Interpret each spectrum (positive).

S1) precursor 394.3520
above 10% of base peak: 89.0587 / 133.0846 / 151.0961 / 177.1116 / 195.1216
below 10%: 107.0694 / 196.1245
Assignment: Likely formula C21H44O5 ([M+NH4]+, ion C21H48NO5+). Class: Organooxygen compounds. It comes off at 450 s.
Fragment ions: m/z 107.0694 C4H11O3+ | m/z 151.0961 C6H15O4+ | m/z 195.1216 C8H19O5+ loss of C13H29N
Possible structures for C21H44O5 [M+NH4]+ (probability): 2-[2-[2-(2-tridecoxyethoxy)ethoxy]ethoxy]ethanol, CCCCCCCCCCCCCOCCOCCOCCOCCO 13% | 2-[2-[2-(2-tridecan-7-yloxyethoxy)ethoxy]ethoxy]ethanol, CCCCCCC(CCCCCC)OCCOCCOCCOCCO 6% | CCCCCCCCCCCC(C)OCCOCCOCCOCCO (in silico) 4% | something else 77%

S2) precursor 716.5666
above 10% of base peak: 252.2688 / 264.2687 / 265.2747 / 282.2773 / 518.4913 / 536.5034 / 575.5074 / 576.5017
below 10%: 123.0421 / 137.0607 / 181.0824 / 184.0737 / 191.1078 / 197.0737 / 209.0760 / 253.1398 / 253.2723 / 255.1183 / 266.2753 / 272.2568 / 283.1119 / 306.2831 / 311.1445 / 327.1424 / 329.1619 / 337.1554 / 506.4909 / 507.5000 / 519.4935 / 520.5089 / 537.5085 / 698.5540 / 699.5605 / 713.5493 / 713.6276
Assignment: [M+H]+ of C40H77NO9. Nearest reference: HexCer 34:1;O3; the fit is partial. Only the total of carbons and double bonds is known. Class: hexosylceramide. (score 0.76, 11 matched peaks). It comes off at 571 s.
Fragment ions: m/z 184.0737 C12H10NO+ | m/z 264.2687 C18H34N+ | m/z 272.2568 C16H34NO2+ | m/z 282.2773 C18H36NO+ | m/z 506.4909 C33H64NO2+ | m/z 518.4913 C34H64NO2+ loss of C6H14O7 | m/z 520.5089 C34H66NO2+ loss of C6H12O7 | m/z 536.5034 C34H66NO3+ loss of C6H12O6

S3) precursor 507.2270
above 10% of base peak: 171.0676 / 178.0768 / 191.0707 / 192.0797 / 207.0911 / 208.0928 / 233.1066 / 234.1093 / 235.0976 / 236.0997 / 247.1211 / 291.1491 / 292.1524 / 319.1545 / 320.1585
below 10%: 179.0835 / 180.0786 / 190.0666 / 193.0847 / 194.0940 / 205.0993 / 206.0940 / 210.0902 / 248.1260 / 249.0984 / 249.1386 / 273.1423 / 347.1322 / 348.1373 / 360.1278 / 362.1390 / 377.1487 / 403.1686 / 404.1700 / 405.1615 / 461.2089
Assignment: Likely formula C27H31ClN6O2 ([M+H]+, ion C27H32ClN6O2+). It comes off at 346 s.
Fragment ions: m/z 171.0676 C8H12ClN2+ | m/z 178.0768 C14H10+• | m/z 192.0797 C14H10N+ | m/z 210.0902 C14H12NO+ | m/z 247.1211 C17H15N2+ | m/z 362.1390 C22H21ClN3+ loss of C5H11N3O2 | m/z 403.1686 C24H24ClN4+ loss of C3H8N2O2

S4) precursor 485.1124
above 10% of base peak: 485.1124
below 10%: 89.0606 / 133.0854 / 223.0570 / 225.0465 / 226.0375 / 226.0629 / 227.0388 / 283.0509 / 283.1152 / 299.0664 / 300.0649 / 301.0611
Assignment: The ion is C23H21F3N2NaO3S+. This ion alone may not settle the call. It comes off at 456 s.

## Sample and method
Sample origin: Homo sapiens
MS platform: maXis
Sample: material: urine; treatment: storage in freezer for 3 months
Study: Urine Storage Study 5.16.22
Accession: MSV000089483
